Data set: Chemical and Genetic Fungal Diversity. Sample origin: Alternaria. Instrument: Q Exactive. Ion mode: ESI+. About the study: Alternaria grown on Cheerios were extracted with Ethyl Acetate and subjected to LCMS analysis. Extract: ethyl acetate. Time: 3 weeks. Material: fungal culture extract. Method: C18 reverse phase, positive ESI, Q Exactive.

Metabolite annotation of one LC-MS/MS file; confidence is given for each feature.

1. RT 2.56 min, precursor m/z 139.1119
large: 81.070 [C6H9+ (loss of C3H6O)] 139.112 [precursor] | medium: 93.070 [C7H9+ (loss of C2H6O)] 121.101 [C9H13+ (loss of H2O)] | small: 56.965 79.054 [C6H7+ (loss of C3H8O)] 82.073 83.049 [C5H7O+ (loss of C4H8)] 97.065 [C6H9O+ (loss of C3H6)] 111.044
What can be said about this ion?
The ion is C9H15O+.

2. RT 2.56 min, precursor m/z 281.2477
large: 69.070 [C5H9+] 81.070 [C6H9+] 83.086 [C6H11+] 95.086 [C7H11+] 97.101 [C7H13+] 245.226 [C18H29+ (loss of 2 H2O)] 263.237 [C18H31O+ (loss of H2O)] | medium: 109.101 [C8H13+] 111.117 [C8H15+] 258.092
What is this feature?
The ion is C18H33O2+. Likely class: Fatty Acyls.

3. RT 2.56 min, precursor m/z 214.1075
large: 172.097 [C8H14NO3+ (loss of C2H2O)] | medium: 214.108 [precursor] | small: 57.070 [C4H9+] 81.070 85.065 [C5H9O+] 86.096 [C5H12N+] 149.940 151.073 173.101 196.097 [C10H14NO3+ (loss of H2O)]
Which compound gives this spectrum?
The ion is C10H16NO4+.

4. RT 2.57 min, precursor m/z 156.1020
large: 128.107 [C7H14NO+ (loss of CO)] 156.102 [precursor] | medium: 83.086 [C6H11+ (loss of C2H3NO2)] 86.096 [C5H12N+ (loss of C3H2O2)] | small: 58.065 [C3H8N+ (loss of C5H6O2)] 69.070 [C5H9+ (loss of C3H5NO2)] 81.070 [C6H9+ (loss of C2H5NO2)] 97.065 [C6H9O+ (loss of C2H5NO)] 111.080 [C7H11O+ (loss of CH3NO)] 137.096
Which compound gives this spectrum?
C8H14NO2+; most likely C8H13NO2 as [M+H]+. No structure assigned.
Candidates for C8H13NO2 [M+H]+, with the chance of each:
Bemegride, CCC1(C)CC(=O)NC(=O)C1 (0.09)
3-hydroxy-2-(2-methylpropyl)-1,2-dihydropyrrol-5-one, CC(C)CC1NC(=O)C=C1O (0.09)
3-butan-2-ylpyrrolidine-2,5-dione, CCC(C)C1CC(=O)NC1=O (0.09)
none of these (0.73)

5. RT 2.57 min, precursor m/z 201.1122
large: 137.096 [C9H13O+ (loss of CH2O2 + H2O)] 155.107 [C9H15O2+ (loss of CH2O2)] 165.091 [C10H13O2+ (loss of 2 H2O)] 183.102 [C10H15O3+ (loss of H2O)] | medium: 79.054 [C6H7+] 93.070 [C7H9+] 109.101 [C8H13+ (loss of C2H4O4)] 119.086 [C9H11+ (loss of CH6O4)] 147.080 [C10H11O+ (loss of 3 H2O)] 201.112 [precursor]
What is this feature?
The ion is C10H17O4+.

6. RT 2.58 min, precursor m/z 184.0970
large: 184.097 [precursor] | medium: 81.070 [C6H9+] 121.065 [C8H9O+ (loss of CH5NO2)] 121.101 125.060 [C7H9O2+ (loss of C2H5NO)] 139.075 [C8H11O2+ (loss of CH3NO)] 167.070 [C9H11O3+ (loss of NH3)] 167.107 | small: 123.117 166.086 [C9H12NO2+ (loss of H2O)]
Best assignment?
C9H14NO3+; most likely C9H13NO3 as [M+H]+. No structure assigned.
Candidates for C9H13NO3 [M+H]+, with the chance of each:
3-Aipta, CC(=O)C1=C(O)C(C(C)C)NC1=O (0.20)
none of these (0.80)

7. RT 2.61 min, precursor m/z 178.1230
large: 178.123 [precursor] | medium: 119.049 [C8H7O+ (loss of C3H9N)] 160.076 | small: 58.065 [C3H8N+] 91.054 [C7H7+ (loss of C4H9NO)] 105.070 [C8H9+ (loss of C3H7NO)] 133.065 [C9H9O+ (loss of C2H7N)] 135.020 150.091 [C9H12NO+ (loss of C2H4)] 161.060
Which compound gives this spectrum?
The ion is C11H16NO+.
Candidates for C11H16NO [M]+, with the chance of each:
(2-formylphenyl)methyl-trimethylazanium, C[N+](C)(C)Cc1ccccc1C=O (0.25)
trimethyl(phenacyl)azanium, C[N+](C)(C)CC(=O)c1ccccc1 (0.04)
(3-formylphenyl)methyl-trimethylazanium, C[N+](C)(C)Cc1cccc(C=O)c1 (0.03)
none of these (0.68)

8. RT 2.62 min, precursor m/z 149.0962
large: 93.070 [C7H9+ (loss of C3H4O)] 149.096 [precursor] | medium: 79.054 [C6H7+ (loss of C4H6O)] 105.034 [C7H5O+ (loss of C3H8)] 107.086 [C8H11+ (loss of C2H2O)] 121.065 [C8H9O+ (loss of C2H4)] 121.101 [C9H13+ (loss of CO)] 131.086 [C10H11+ (loss of H2O)] | small: 103.054 [C8H7+ (loss of C2H6O)] 107.049 [C7H7O+ (loss of C3H6)]
Identity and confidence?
The ion is C10H13O+. Possibly formed in the source.

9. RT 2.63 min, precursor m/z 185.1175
large: 81.070 [C6H9+] 121.101 [C9H13+ (loss of CH2O2 + H2O)] 167.107 [C10H15O2+ (loss of H2O)] 185.117 [precursor] | medium: 67.054 [C5H7+] 93.070 [C7H9+ (loss of C3H8O3)] 123.117 [C9H15+ (loss of CH2O3)] 149.096 [C10H13O+ (loss of 2 H2O)] | small: 79.054 [C6H7+] 125.060 [C7H9O2+ (loss of C3H8O)]
Identity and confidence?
The ion is C10H17O3+.

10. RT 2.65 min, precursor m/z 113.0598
large: 69.034 [C4H5O+ (loss of C2H4O)] 113.060 [precursor] | small: 67.054 [C5H7+ (loss of CH2O2)] 68.050 70.029 72.937 79.054 95.049 [C6H7O+ (loss of H2O)] 96.008 96.081
What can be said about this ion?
The ion is C6H9O2+.
Candidates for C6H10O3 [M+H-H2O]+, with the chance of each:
(Hydroxyethyl)methacrylate, C=C(C)C(=O)OCCO (0.14)
none of these (0.86)

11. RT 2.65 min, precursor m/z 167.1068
large: 121.101 [C9H13+ (loss of CH2O2)] 123.080 [C8H11O+ (loss of C2H4O)] | medium: 79.054 [C6H7+ (loss of C4H8O2)] 81.070 [C6H9+ (loss of C4H6O2)] 93.070 [C7H9+ (loss of C3H6O2)] 107.086 [C8H11+ (loss of C2H4O2)] 125.060 [C7H9O2+ (loss of C3H6)] 131.086 [C10H11+ (loss of 2 H2O)] 149.096 [C10H13O+ (loss of H2O)] 167.107 [precursor]
Annotation?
The ion is C10H15O2+.

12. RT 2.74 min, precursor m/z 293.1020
large: 257.081 [C15H13O4+ (loss of 2 H2O)] | medium: 229.086 [C14H13O3+ (loss of CH2O2 + H2O)] 275.092 [C15H15O5+ (loss of H2O)] | small: 201.091 [C13H13O2+ (loss of C2H4O4)] 211.076 213.091 [C14H13O2+ (loss of CH4O4)] 231.102 [C14H15O3+ (loss of CH2O3)] 239.070 [C15H11O3+ (loss of 3 H2O)] 258.084 293.104 [precursor]
Best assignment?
Level 3: C15H16O6 | [M+H]+ | Altenuene or isomer | COc1cc(O)c2c(c1)C1=CC(O)C(O)CC1(C)OC2=O. Class: Organoheterocyclic compounds / Benzopyrans.

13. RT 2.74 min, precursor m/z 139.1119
large: 81.070 [C6H9+ (loss of C3H6O)] 139.112 [precursor] | medium: 79.054 [C6H7+ (loss of C3H8O)] 83.049 [C5H7O+ (loss of C4H8)] 93.070 [C7H9+ (loss of C2H6O)] 95.086 [C7H11+ (loss of C2H4O)] 97.065 [C6H9O+ (loss of C3H6)] 121.101 [C9H13+ (loss of H2O)] | small: 56.965 69.070 [C5H9+ (loss of C4H6O)]
What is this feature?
The ion is C9H15O+.

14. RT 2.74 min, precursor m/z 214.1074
large: 172.097 [C8H14NO3+ (loss of C2H2O)] | medium: 196.097 [C10H14NO3+ (loss of H2O)] 214.108 [precursor] | small: 57.070 [C4H9+] 85.065 [C5H9O+] 86.096 [C5H12N+] 140.034 [C6H6NO3+ (loss of C4H10O)] 153.044 162.050 168.102 [C9H14NO2+ (loss of CH2O2)]
What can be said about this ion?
C10H16NO4+; most likely C10H15NO4 as [M+H]+. No structure assigned.

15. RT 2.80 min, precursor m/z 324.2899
large: 62.060 [C2H8NO+] | medium: 57.070 [C4H9+] 81.070 [C6H9+] 130.065 176.071 283.088 301.096 302.044 306.074 324.289 [precursor]
Annotation?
[M+H]+ of NAE 18:2, C20H37NO2 (rule-based lipid annotation). Double-bond position and branching are not determined.

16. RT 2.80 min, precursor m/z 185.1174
large: 81.070 [C6H9+] 121.101 [C9H13+ (loss of CH2O2 + H2O)] 167.107 [C10H15O2+ (loss of H2O)] 185.117 [precursor] | medium: 57.070 [C4H9+] 67.054 [C5H7+] 102.055 102.091 123.117 [C9H15+ (loss of CH2O3)] 149.096 [C10H13O+ (loss of 2 H2O)]
What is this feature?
The ion is C10H17O3+.

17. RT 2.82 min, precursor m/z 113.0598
large: 69.034 [C4H5O+ (loss of C2H4O)] 113.060 [precursor] | small: 67.054 [C5H7+ (loss of CH2O2)] 68.050 70.029 72.937 79.054 95.049 [C6H7O+ (loss of H2O)] 96.008 96.081
Best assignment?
The ion is C6H9O2+.
Candidates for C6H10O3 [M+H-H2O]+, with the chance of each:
(Hydroxyethyl)methacrylate, C=C(C)C(=O)OCCO (0.14)
none of these (0.86)

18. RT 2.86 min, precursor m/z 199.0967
large: 157.050 [C7H9O4+ (loss of C3H6)] 199.097 [precursor] | medium: 181.086 [C10H13O3+ (loss of H2O)] | small: 95.086 107.086 [C8H11+ (loss of C2H4O4)] 125.023 135.080 [C9H11O+ (loss of CH2O2 + H2O)] 139.039 [C7H7O3+ (loss of C3H8O)] 153.091 [C9H13O2+ (loss of CH2O2)] 163.075 [C10H11O2+ (loss of 2 H2O)]
What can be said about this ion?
Level 3: related to the [M+H]+ ion of Frequentin, CCCC=CC=CC1CC(O)C(O)C(=O)C1C=O, with -C4H6 (-54.0470 Da). Likely C10H14O4, observed as [M+H]+. The scaffold is a hypothesis.

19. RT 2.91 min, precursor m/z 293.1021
large: 257.081 [C15H13O4+ (loss of 2 H2O)] | medium: 94.065 229.086 [C14H13O3+ (loss of CH2O2 + H2O)] 275.092 [C15H15O5+ (loss of H2O)] | small: 95.086 201.091 [C13H13O2+ (loss of C2H4O4)] 213.091 [C14H13O2+ (loss of CH4O4)] 239.070 [C15H11O3+ (loss of 3 H2O)] 258.084 293.105 [precursor]
Which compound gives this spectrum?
C15H16O6, [M+H]+: Altenuene or an isomer (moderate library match). COc1cc(O)c2c(c1)C1=CC(O)C(O)CC1(C)OC2=O. Class: Organoheterocyclic compounds > Benzopyrans.

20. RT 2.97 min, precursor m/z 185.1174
large: 121.101 [C9H13+ (loss of CH2O2 + H2O)] 167.107 [C10H15O2+ (loss of H2O)] | medium: 81.070 [C6H9+] 93.070 [C7H9+ (loss of C3H8O3)] 149.096 [C10H13O+ (loss of 2 H2O)] 185.117 [precursor] | small: 67.054 [C5H7+] 79.054 [C6H7+] 123.117 [C9H15+ (loss of CH2O3)] 125.060 [C7H9O2+ (loss of C3H8O)]
What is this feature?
The ion is C10H17O3+.
